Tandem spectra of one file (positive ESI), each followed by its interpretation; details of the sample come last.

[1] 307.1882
- 307.1882 / 100 <C16H28NaO4+ precursor>
- 203.1284 / 20 <C10H19O4+>
- 125.0965 / 14 <C8H13O+>
- 90.9767 / 12
- 97.1013 / 9 <C7H13+>
- 271.1906 / 9 <C15H27O4+ (loss of CHNa)>
- 257.1749 / 7 <C14H25O4+ (loss of C2H3Na)>
- 204.1317 / 4
- 135.0809 / 4 <C9H11O+>
- 153.0912 / 3 <C9H13O2+>
- 189.1124 / 3 <C9H17O4+>
- 255.8815 / 2
- 107.0857 / 2 <C8H11+>
- 69.0702 / 2 <C5H9+>
- 157.1225 / 2 <C9H17O2+>
- 258.1784 / 2
- 83.0857 / 2 <C6H11+>
- 289.2012 / 2
- 55.0547 / 2 <C4H7+>
- 185.1174 / 2 <C10H17O3+>
- 126.0998 / 2
- 136.0842 / 1
- 171.1018 / 1 <C9H15O3+>
- 272.1935 / 1
- 67.0546 / 1 <C5H7+>
- 93.0699 / 1 <C7H9+>
- 151.0754 / 1 <C9H11O2+>
- 105.0700 / 1 <C8H9+>
Assignment: The ion is C16H28NaO4+. Another ion of the same compound would help confirm this. RT = 4.5 min

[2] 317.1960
- 129.0913 / 100 <C7H13O2+>
- 69.0702 / 39 <C5H9+>
- 299.1854 / 27 <C16H27O5+ (loss of H2O)>
- 257.1748 / 19 <C14H25O4+ (loss of C2H4O2)>
- 189.1125 / 14 <C9H17O4+>
- 97.1013 / 11 <C7H13+>
- 125.0965 / 11 <C8H13O+>
- 171.1017 / 11 <C9H15O3+>
- 130.0946 / 6
- 67.0546 / 6 <C5H7+>
- 83.0857 / 5 <C6H11+>
- 300.1879 / 4
- 81.0700 / 4 <C6H9+>
- 107.0855 / 4
- 239.1642 / 4
- 95.0856 / 4
- 109.1013 / 3
- 258.1780 / 3
- 55.0547 / 3
- 113.0598 / 3
- 135.1171 / 2
- 221.1537 / 2
- 153.0914 / 2
- 121.1014 / 2
- 93.0699 / 2
- 111.0806 / 2
- 97.0649 / 2
- 70.0735 / 2
Assignment: Ion C16H29O6+, likely [M+H]+ of C16H28O6; structure open. Class: Fatty Acyls. RT = 4.5 min.
Possible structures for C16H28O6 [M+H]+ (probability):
- CC(=O)OCC(C)(C)COC(=O)CCCCCCCC(=O)O (in silico) 0.21
- other 0.79

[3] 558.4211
- 59.0496 / 100 <C3H7O+>
- 89.0598 / 72 <C4H9O2+>
- 159.1380 / 45 <C9H19O2+>
- 103.0755 / 37 <C5H11O2+>
- 101.0962 / 28 <C6H13O+>
- 57.0704 / 24 <C4H9+>
- 133.0863 / 18 <C6H13O3+>
- 145.1226 / 17 <C8H17O2+>
- 87.0805 / 15 <C5H11O+>
- 55.0547 / 12 <C4H7+>
- 131.1069 / 9 <C7H15O2+>
- 147.1020 / 9 <C7H15O3+>
- 87.0441 / 9 <C4H7O2+>
- 203.1645 / 9 <C11H23O3+>
- 83.0856 / 8 <C6H11+>
- 115.1119 / 8 <C7H15O+>
- 101.0598 / 7 <C5H9O2+>
- 189.1489 / 6 <C10H21O3+>
- 69.0702 / 5 <C5H9+>
- 217.1801 / 5 <C12H25O3+>
- 177.1124 / 4 <C8H17O4+>
- 73.0651 / 4
- 160.1413 / 4
- 73.0286 / 3
- 117.0912 / 3
- 60.0530 / 3
- 129.0914 / 3
- 90.0631 / 2
Assignment: Ion C27H60NO10+, likely [M+NH4]+ of C27H56O10; structure open. Class: Organooxygen compounds. RT = 4.5 min

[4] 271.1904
- 271.1904 / 100 <C15H27O4+ precursor>
- 125.0964 / 80 <C8H13O+>
- 69.0702 / 75 <C5H9+>
- 97.1013 / 57 <C7H13+>
- 203.1283 / 53 <C10H19O4+ (loss of C5H8)>
- 107.0856 / 28 <C8H11+>
- 135.0807 / 19 <C9H11O+>
- 153.0911 / 17 <C9H13O2+>
- 83.0856 / 15 <C6H11+>
- 55.0547 / 12 <C4H7+>
- 185.1176 / 10 <C10H17O3+ (loss of C5H10O)>
- 67.0546 / 9 <C5H7+>
- 93.0699 / 8 <C7H9+>
- 126.0997 / 7
- 81.0700 / 7 <C6H9+>
- 79.0544 / 6 <C6H7+>
- 109.1013 / 6 <C8H13+>
- 171.1017 / 6 <C9H15O3+>
- 235.1694 / 5 <C15H23O2+ (loss of 2 H2O)>
- 204.1314 / 5
- 157.1223 / 5 <C9H17O2+>
- 189.1641 / 5 <C14H21+ (loss of CH6O4)>
- 70.0735 / 5
- 221.1536 / 5 <C14H21O2+ (loss of CH6O2)>
- 133.1014 / 5 <C10H13+>
- 95.0855 / 4 <C7H11+>
- 98.1046 / 4
- 239.1639 / 4 <C14H23O3+ (loss of CH4O)>
Assignment: The ion is C15H27O4+. Possibly formed in the source. RT = 4.5 min

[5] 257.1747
- 257.1747 / 100 <C14H25O4+ precursor>
- 69.0702 / 98 <C5H9+>
- 125.0964 / 75 <C8H13O+>
- 97.1013 / 68 <C7H13+>
- 189.1125 / 58 <C9H17O4+ (loss of C5H8)>
- 171.1017 / 26 <C9H15O3+ (loss of C5H10O)>
- 107.0857 / 20 <C8H11+>
- 83.0857 / 20 <C6H11+>
- 55.0547 / 17 <C4H7+>
- 239.1642 / 9 <C14H23O3+ (loss of H2O)>
- 67.0546 / 9 <C5H7+>
- 221.1538 / 9 <C14H21O2+ (loss of 2 H2O)>
- 81.0700 / 7 <C6H9+>
- 126.0997 / 7
- 190.1158 / 7
- 135.0807 / 7 <C9H11O+>
- 153.0912 / 6 <C9H13O2+>
- 98.1046 / 6
- 79.0544 / 6 <C6H7+>
- 93.0699 / 5 <C7H9+>
- 69.0338 / 5 <C4H5O+>
- 70.0735 / 5
- 143.1069 / 4
- 172.1050 / 3
- 167.0856 / 3
- 109.0649 / 3
- 111.0806 / 2
- 109.1014 / 2
Assignment: The ion is C14H25O4+. Possibly formed in the source. RT = 4.6 min

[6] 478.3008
- 229.1435 / 100 <C12H21O4+>
- 443.2640 / 79 <C23H39O8+ (loss of H2O + NH3)>
- 257.1747 / 71 <C14H25O4+>
- 125.0964 / 35 <C8H13O+>
- 215.1279 / 35 <C11H19O4+>
- 111.0442 / 32 <C6H7O2+>
- 189.1124 / 30 <C9H17O4+>
- 69.0702 / 29 <C5H9+>
- 243.1592 / 23 <C13H23O4+>
- 444.2674 / 22
- 171.1017 / 20 <C9H15O3+>
- 97.1013 / 18 <C7H13+>
- 129.0549 / 17 <C6H9O3+>
- 187.0969 / 16 <C9H15O4+>
- 315.2167 / 15 <C17H31O5+>
- 230.1470 / 14
- 273.1697 / 13 <C14H25O5+>
- 101.0598 / 12 <C5H9O2+>
- 83.0856 / 12 <C6H11+>
- 258.1781 / 11
- 115.0392 / 10 <C5H7O3+>
- 107.0857 / 7 <C8H11+>
- 55.0547 / 7 <C4H7+>
- 169.0861 / 7 <C9H13O3+>
- 175.0969 / 7 <C8H15O4+>
- 111.0806 / 6 <C7H11O+>
- 147.0655 / 6 <C6H11O4+>
- 157.0860 / 6 <C8H13O3+>
Assignment: Ion C23H44NO9+, likely [M+NH4]+ of C23H40O9; structure open. RT = 4.6 min

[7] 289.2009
- 203.1283 / 100 <C10H19O4+ (loss of C5H10O)>
- 125.0964 / 86 <C8H13O+>
- 97.1013 / 55 <C7H13+>
- 257.1747 / 34 <C14H25O4+ (loss of CH4O)>
- 271.1904 / 34 <C15H27O4+ (loss of H2O)>
- 107.0856 / 24 <C8H11+>
- 135.0807 / 22 <C9H11O+>
- 153.0911 / 21 <C9H13O2+>
- 69.0702 / 17 <C5H9+>
- 185.1176 / 16 <C10H17O3+>
- 189.1125 / 13 <C9H17O4+>
- 83.0857 / 12 <C6H11+>
- 204.1314 / 11
- 171.1016 / 11 <C9H15O3+>
- 55.0547 / 9 <C4H7+>
- 126.0997 / 9
- 157.1224 / 9 <C9H17O2+>
- 272.1938 / 7
- 67.0546 / 5 <C5H7+>
- 93.0699 / 5 <C7H9+>
- 258.1783 / 4
- 69.0338 / 4 <C4H5O+>
- 79.0544 / 4 <C6H7+>
- 98.1046 / 4
- 81.0700 / 4
- 221.1537 / 2
- 136.0841 / 2
- 154.0943 / 2
Assignment: The ion is C15H29O5+. RT = 4.6 min

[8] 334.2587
- 189.1124 / 100 <C9H17O4+>
- 129.0913 / 62 <C7H13O2+>
- 171.1017 / 60 <C9H15O3+>
- 125.0964 / 44 <C8H13O+>
- 203.1284 / 37 <C10H19O4+>
- 257.1750 / 33 <C14H25O4+ (loss of C3H11NO)>
- 299.1861 / 33
- 143.1069 / 32 <C8H15O2+>
- 271.1902 / 31 <C15H27O4+ (loss of C2H9NO)>
- 129.1277 / 30 <C8H17O+>
- 69.0702 / 26 <C5H9+>
- 111.1170 / 26 <C8H15+>
- 97.0648 / 19 <C6H9O+>
- 97.1012 / 19 <C7H13+>
- 289.2006 / 16 <C15H29O5+ (loss of C2H7N)>
- 153.0914 / 14 <C9H13O2+>
- 98.9844 / 13
- 107.0857 / 12 <C8H11+>
- 91.8879 / 11
- 172.1048 / 8
- 83.0856 / 8 <C6H11+>
- 67.0547 / 8 <C5H7+>
- 178.2254 / 7
- 140.0183 / 7
- 81.0702 / 6 <C6H9+>
- 104.0780 / 6
- 176.0503 / 6
- 62.9755 / 6
Assignment: Ion C17H36NO5+, likely [M+NH4]+ of C17H32O5; structure open. RT = 4.6 min

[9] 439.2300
- 439.2301 / 100 <C21H36NaO8+ precursor>
- 211.0944 / 53 <C9H16NaO4+>
- 229.1435 / 25 <C12H21O4+>
- 125.0964 / 11 <C8H13O+>
- 251.1255 / 9 <C12H20NaO4+>
- 97.1013 / 6 <C7H13+>
- 89.0597 / 5 <C4H9O2+>
- 189.1125 / 5 <C9H17O4+>
- 212.0981 / 4
- 171.1015 / 3 <C9H15O3+>
- 383.2411 / 3 <C19H36NaO6+ (loss of C2O2)>
- 230.1468 / 3
- 83.0857 / 2 <C6H11+>
- 55.0547 / 2
- 59.0496 / 2
- 90.9768 / 2
- 57.0704 / 1
- 211.1333 / 1
- 107.0856 / 1
- 101.0963 / 1
- 126.0998 / 1
- 133.0862 / 1
- 135.0809 / 1
- 252.1290 / 1
- 153.0911 / 1
- 87.0441 / 1
- 79.0545 / 1
- 67.0546 / 1
Assignment: Ion C21H36NaO8+, likely [M+Na]+ of C21H36O8; structure open. RT = 4.6 min.
Possible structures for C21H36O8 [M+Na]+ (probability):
- 9-[2-(8-carboxyoctanoyloxy)propoxy]-9-oxononanoic acid, CC(COC(=O)CCCCCCCC(=O)O)OC(=O)CCCCCCCC(=O)O 0.50
- O=C(O)CCCCCCCC(=O)OCCCOC(=O)CCCCCCCC(=O)O (in silico) 0.03
- other 0.47

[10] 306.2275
- 203.1283 / 100 <C10H19O4+>
- 271.1904 / 49 <C15H27O4+ (loss of H2O + NH3)>
- 125.0964 / 44 <C8H13O+>
- 257.1748 / 36 <C14H25O4+ (loss of CH7NO)>
- 97.1013 / 23 <C7H13+>
- 107.0857 / 13 <C8H11+>
- 135.0808 / 12 <C9H11O+>
- 185.1176 / 12
- 153.0912 / 12 <C9H13O2+>
- 189.1125 / 11 <C9H17O4+>
- 204.1315 / 11
- 289.2007 / 10 <C15H29O5+ (loss of NH3)>
- 272.1937 / 9
- 90.9767 / 9
- 69.0702 / 9 <C5H9+>
- 258.1782 / 6
- 171.1017 / 6
- 83.0856 / 5 <C6H11+>
- 157.1224 / 5 <C9H17O2+>
- 126.0996 / 4
- 55.0547 / 4
- 93.0700 / 3
- 290.2047 / 3
- 67.0546 / 2
- 69.0338 / 2
- 255.8812 / 2
- 79.0544 / 2
- 239.1644 / 2
Assignment: Ion C15H32NO5+, likely [M+NH4]+ of C15H28O5; structure open. RT = 4.6 min.
Possible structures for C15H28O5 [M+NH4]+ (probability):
- COC(=O)CCCCCCCC(=O)OCC(C)(C)CO (in silico) 0.12
- neopentyl glycol sebacate, CC(C)(CO)COC(=O)CCCCCCCCC(=O)O 0.09
- other 0.79

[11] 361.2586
- 257.1747 / 100 <C14H25O4+>
- 343.2480 / 61 <C19H35O5+ (loss of H2O)>
- 189.1125 / 43 <C9H17O4+>
- 125.0964 / 42 <C8H13O+>
- 69.0702 / 38 <C5H9+>
- 171.1017 / 36 <C9H15O3+>
- 97.1013 / 27 <C7H13+>
- 258.1782 / 17
- 344.2513 / 14
- 239.1642 / 9
- 107.0857 / 9 <C8H11+>
- 221.1537 / 7
- 83.0857 / 7 <C6H11+>
- 55.0547 / 5 <C4H7+>
- 190.1159 / 5
- 153.0912 / 4 <C9H13O2+>
- 172.1051 / 4
- 126.0997 / 4
- 135.0807 / 4 <C9H11O+>
- 67.0546 / 3
- 93.0700 / 3
- 143.1070 / 3
- 98.1046 / 2
- 69.0339 / 2
- 81.0700 / 2
- 87.0806 / 2
- 70.0736 / 2
- 79.0545 / 2
Assignment: Ion C19H37O6+, likely [M+H]+ of C19H36O6; structure open. RT = 4.6 min.
Possible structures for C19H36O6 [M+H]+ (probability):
- CC(C)(CO)COC(=O)CCCCCCCC(=O)OCC(C)(C)CO (in silico) 0.08
- bis(5-hydroxypentyl) nonanedioate, O=C(CCCCCCCC(=O)OCCCCCO)OCCCCCO 0.07
- other 0.85

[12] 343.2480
- 343.2480 / 100 <C19H35O5+ precursor>
- 69.0702 / 89 <C5H9+>
- 125.0964 / 64 <C8H13O+>
- 189.1125 / 55 <C9H17O4+>
- 97.1013 / 44 <C7H13+>
- 257.1748 / 42 <C14H25O4+ (loss of C5H10O)>
- 171.1017 / 38 <C9H15O3+>
- 107.0857 / 16 <C8H11+>
- 221.1536 / 14
- 239.1642 / 14 <C14H23O3+>
- 83.0856 / 12 <C6H11+>
- 55.0547 / 10 <C4H7+>
- 67.0546 / 10 <C5H7+>
- 258.1780 / 8
- 81.0701 / 8 <C6H9+>
- 93.0700 / 8 <C7H9+>
- 126.0996 / 6
- 135.0809 / 6 <C9H11O+>
- 153.0912 / 5 <C9H13O2+>
- 109.0650 / 5 <C7H9O+>
- 79.0544 / 5 <C6H7+>
- 70.0736 / 5
- 190.1158 / 4
- 109.1014 / 4 <C8H13+>
- 172.1049 / 4
- 98.1045 / 4
- 69.0339 / 3
- 143.1069 / 3
Assignment: The ion is C19H35O5+. RT = 4.6 min

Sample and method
Species: Homo sapiens
MS platform: Q Exactive
Study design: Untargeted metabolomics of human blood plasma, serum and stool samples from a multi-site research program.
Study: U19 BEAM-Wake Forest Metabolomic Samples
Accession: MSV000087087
